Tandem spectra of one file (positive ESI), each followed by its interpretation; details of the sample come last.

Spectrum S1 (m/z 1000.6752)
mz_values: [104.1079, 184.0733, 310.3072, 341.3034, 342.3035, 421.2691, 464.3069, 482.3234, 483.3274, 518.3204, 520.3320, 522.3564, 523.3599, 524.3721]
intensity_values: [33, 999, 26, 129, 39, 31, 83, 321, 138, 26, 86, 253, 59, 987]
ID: Unassigned. tR 7.3 min.

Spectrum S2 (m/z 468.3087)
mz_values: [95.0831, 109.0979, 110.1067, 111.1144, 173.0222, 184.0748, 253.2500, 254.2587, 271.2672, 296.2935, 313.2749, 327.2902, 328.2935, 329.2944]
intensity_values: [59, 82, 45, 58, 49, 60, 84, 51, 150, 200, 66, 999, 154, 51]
ann: [null, null, null, null, null, null, null, null, "C17H35O2+ (loss of C5H12NO5P)", "C19H38NO+ (loss of C3H9O6P)", "C19H37O3+ (loss of C3H10NO4P)", "C20H39O3+ (loss of C2H8NO4P)", null, null]
ID: Ion formula C22H47NO7P+; adduct and structure open. Class: Glycerophospholipids. tR 6.8 min.

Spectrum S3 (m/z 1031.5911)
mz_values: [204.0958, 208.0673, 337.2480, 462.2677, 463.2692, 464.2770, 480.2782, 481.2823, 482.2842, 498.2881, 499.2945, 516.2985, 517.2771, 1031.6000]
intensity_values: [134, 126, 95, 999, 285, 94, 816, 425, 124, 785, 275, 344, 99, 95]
ann: [null, null, "C19H33N2O3+", null, null, null, null, null, null, null, null, null, null, "C52H91N2O14S2+ (precursor)"]
ID: Ion formula C52H91N2O14S2+; adduct and structure open. tR 4.7 min.

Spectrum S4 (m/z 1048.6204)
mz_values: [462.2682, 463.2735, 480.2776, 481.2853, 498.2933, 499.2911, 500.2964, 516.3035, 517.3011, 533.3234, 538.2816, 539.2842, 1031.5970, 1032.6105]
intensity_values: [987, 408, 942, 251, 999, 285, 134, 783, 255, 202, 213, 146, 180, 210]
ann: [null, null, null, null, null, null, null, null, null, null, null, null, "C52H91N2O14S2+ (loss of NH3)", null]
ID: Ion formula C52H94N3O14S2+; adduct and structure open. Another ion of the same compound would help confirm this. tR 4.5 min.

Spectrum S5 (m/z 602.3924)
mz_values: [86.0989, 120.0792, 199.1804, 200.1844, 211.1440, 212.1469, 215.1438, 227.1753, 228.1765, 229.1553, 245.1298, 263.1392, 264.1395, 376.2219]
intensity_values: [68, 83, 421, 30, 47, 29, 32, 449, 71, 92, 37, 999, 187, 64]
ann: [null, null, "C11H23N2O+", null, "C11H19N2O2+", null, null, "C12H23N2O2+", null, "C11H21N2O3+", null, "C14H19N2O3+", "C18H18NO+", null]
ID: Likely formula C32H51N5O6 ([M+H]+, ion C32H52N5O6+). tR 4.8 min.
Candidates for C32H51N5O6 [M+H]+, with the chance of each: 0.11 CCC(C)C(N)C(=O)NC(C(=O)NC(C(=O)N1CCCC1C(=O)NC(Cc1ccccc1)C(=O)O)C(C)CC)C(C)CC (in silico); 0.89 other

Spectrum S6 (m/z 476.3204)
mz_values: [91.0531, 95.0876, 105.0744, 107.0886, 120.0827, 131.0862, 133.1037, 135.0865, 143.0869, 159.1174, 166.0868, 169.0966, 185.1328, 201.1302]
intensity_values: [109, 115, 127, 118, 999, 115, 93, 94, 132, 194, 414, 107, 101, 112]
ann: ["C7H7+", "C7H11+", null, null, "C8H10N+", "C10H11+", null, null, "C11H11+", "C12H15+", "C9H12NO2+", null, "C14H17+", null]
ID: Level 3: C31H41NO3 | [M+H]+ | FA 22:6 amide of phenylalanine or isomer. Double-bond position and branching are not determined. tR 8.2 min.

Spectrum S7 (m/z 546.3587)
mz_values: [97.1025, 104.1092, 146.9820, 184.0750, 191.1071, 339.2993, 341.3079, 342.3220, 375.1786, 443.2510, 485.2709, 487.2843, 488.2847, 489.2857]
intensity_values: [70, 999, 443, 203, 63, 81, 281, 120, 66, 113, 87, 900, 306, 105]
ann: ["C7H13+", "C5H14NO+", "C2H5NaO4P+", null, null, null, "C21H41O3+", null, null, "C21H41NaO6P+ (loss of C5H13NO)", null, "C23H45NaO7P+ (loss of C3H9N)", null, null]
ID: Lipid LPC 18:0 (C26H54NO7P, [M+Na]+); chains and positions are not fixed. tR 8.1 min.

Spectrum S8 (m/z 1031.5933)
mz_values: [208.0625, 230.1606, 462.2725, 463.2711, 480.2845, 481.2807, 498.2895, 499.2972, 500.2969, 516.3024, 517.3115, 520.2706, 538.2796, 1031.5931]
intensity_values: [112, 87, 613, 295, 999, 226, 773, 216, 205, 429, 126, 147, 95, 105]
ann: [null, "C12H24NOS+", null, null, null, null, null, null, null, null, null, null, null, "C52H91N2O14S2+ (precursor)"]
ID: Ion formula C52H91N2O14S2+; adduct and structure open. tR 4.7 min.

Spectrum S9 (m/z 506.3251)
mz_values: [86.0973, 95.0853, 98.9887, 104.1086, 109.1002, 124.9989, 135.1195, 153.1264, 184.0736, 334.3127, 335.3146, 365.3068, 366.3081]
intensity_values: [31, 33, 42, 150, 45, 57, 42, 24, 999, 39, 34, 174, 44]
ann: [null, null, null, "C5H14NO+", "C8H13+", "C2H6O4P+", null, null, "C5H15NO4P+", null, null, "C23H41O3+ (loss of C2H8NO4P)", null]
ID: Ion formula C25H49NO7P+; adduct and structure open. tR 6.9 min.

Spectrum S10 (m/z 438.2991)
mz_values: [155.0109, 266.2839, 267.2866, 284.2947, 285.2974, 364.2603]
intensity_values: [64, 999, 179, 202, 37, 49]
ann: ["C3H8O5P+", "C18H36N+ (loss of C3H9O6P)", null, "C18H38NO+ (loss of C3H7O5P)", null, "C18H39NO4P+ (loss of C3H6O2)"]
ID: LPE O-16:1, C21H44NO6P, [M+H]+ (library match). tR 6.8 min.

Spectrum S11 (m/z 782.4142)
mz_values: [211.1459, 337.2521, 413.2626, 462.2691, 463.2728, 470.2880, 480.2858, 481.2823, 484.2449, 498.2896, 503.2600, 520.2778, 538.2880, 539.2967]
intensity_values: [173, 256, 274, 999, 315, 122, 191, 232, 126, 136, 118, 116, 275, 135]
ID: No annotation. tR 4.6 min.

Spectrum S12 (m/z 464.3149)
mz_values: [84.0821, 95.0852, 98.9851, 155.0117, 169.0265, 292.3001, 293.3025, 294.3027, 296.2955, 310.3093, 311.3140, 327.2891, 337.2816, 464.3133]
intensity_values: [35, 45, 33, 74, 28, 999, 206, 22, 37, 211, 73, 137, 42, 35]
ann: [null, "C7H11+", null, null, null, "C20H38N+ (loss of C3H9O6P)", null, null, null, "C20H40NO+ (loss of C3H7O5P)", null, "C20H39O3+ (loss of C3H8NO3P)", null, "C23H47NO6P+ (precursor)"]
ID: Ion formula C23H47NO6P+; adduct and structure open. tR 6.9 min.

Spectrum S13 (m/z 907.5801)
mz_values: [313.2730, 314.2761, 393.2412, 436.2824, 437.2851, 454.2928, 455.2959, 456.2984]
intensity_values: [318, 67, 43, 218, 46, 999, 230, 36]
ann: ["C19H37O3+", null, null, null, null, null, null, null]
ID: Ion formula C42H89N2O14P2+; adduct and structure open. Class: Glycerophospholipids. tR 6.6 min.

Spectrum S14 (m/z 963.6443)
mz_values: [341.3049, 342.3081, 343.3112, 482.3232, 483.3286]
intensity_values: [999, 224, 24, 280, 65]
ann: ["C21H41O3+", null, null, null, null]
ID: Ion formula C46H97N2O14P2+; adduct and structure open. tR 7.1 min.

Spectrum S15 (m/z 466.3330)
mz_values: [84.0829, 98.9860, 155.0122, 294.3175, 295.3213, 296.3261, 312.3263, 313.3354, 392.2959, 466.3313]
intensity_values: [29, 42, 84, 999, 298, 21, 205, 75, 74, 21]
ann: [null, "H4O4P+", null, "C20H40N+ (loss of C3H9O6P)", null, null, "C20H42NO+ (loss of C3H7O5P)", null, "C20H43NO4P+ (loss of C3H6O2)", "C23H49NO6P+ (precursor)"]
ID: Ion formula C23H49NO6P+; adduct and structure open. Class: Glycerophospholipids. tR 7.5 min.

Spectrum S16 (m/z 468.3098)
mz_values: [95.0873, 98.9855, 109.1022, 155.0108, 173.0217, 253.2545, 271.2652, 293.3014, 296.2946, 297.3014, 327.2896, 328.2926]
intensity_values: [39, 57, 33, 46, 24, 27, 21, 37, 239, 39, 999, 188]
ann: [null, "H4O4P+", null, "C3H8O5P+", null, null, null, null, "C19H38NO+ (loss of C3H9O6P)", null, "C20H39O3+ (loss of C2H8NO4P)", null]
ID: Lipid: LPE 17:0 (C22H46NO7P, [M+H]+). tR 6.9 min.

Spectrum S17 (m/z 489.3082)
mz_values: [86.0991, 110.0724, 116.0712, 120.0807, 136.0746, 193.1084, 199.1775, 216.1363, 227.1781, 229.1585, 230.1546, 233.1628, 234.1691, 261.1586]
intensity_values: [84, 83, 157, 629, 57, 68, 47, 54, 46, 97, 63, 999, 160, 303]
ann: [null, "C5H8N3+", "C5H10NO2+", "C8H10N+", null, null, null, "C9H18N3O3+", null, "C16H21O+", "C15H20NO+", "C9H21N4O3+", null, null]
ID: Likely formula C26H40N4O5 ([M+H]+, ion C26H41N4O5+). Class: Polypeptides. tR 4.8 min.

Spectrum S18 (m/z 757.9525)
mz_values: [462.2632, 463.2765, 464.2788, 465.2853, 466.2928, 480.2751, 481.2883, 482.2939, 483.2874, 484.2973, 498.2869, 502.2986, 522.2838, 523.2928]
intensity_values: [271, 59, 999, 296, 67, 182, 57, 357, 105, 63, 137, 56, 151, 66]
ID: Unassigned. tR 5.0 min.

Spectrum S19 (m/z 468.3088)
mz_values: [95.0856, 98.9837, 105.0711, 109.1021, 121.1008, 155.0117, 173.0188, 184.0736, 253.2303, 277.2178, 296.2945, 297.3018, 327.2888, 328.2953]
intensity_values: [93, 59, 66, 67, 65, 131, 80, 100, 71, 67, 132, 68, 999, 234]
ann: ["C7H11+", "H4O4P+", "C8H9+", "C8H13+", "C9H13+", null, null, "C5H15NO4P+", null, null, "C19H38NO+ (loss of C3H9O6P)", null, "C20H39O3+ (loss of C2H8NO4P)", null]
ID: Ion formula C22H47NO7P+; adduct and structure open. tR 6.8 min.

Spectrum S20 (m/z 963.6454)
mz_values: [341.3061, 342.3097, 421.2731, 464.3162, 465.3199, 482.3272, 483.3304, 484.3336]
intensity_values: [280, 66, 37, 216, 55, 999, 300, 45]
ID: Ion formula C46H97N2O14P2+; adduct and structure open. tR 7.2 min.

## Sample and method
Species: Mus musculus
Mass spectrometer: maXis
Extract: methanol-water (7:3)
Background: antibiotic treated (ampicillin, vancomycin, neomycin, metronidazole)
Treatment: vehicle gavage
Material: jejunum
Health: healthy
Method: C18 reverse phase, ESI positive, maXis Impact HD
Project: Antibiotic Mice All Tissue
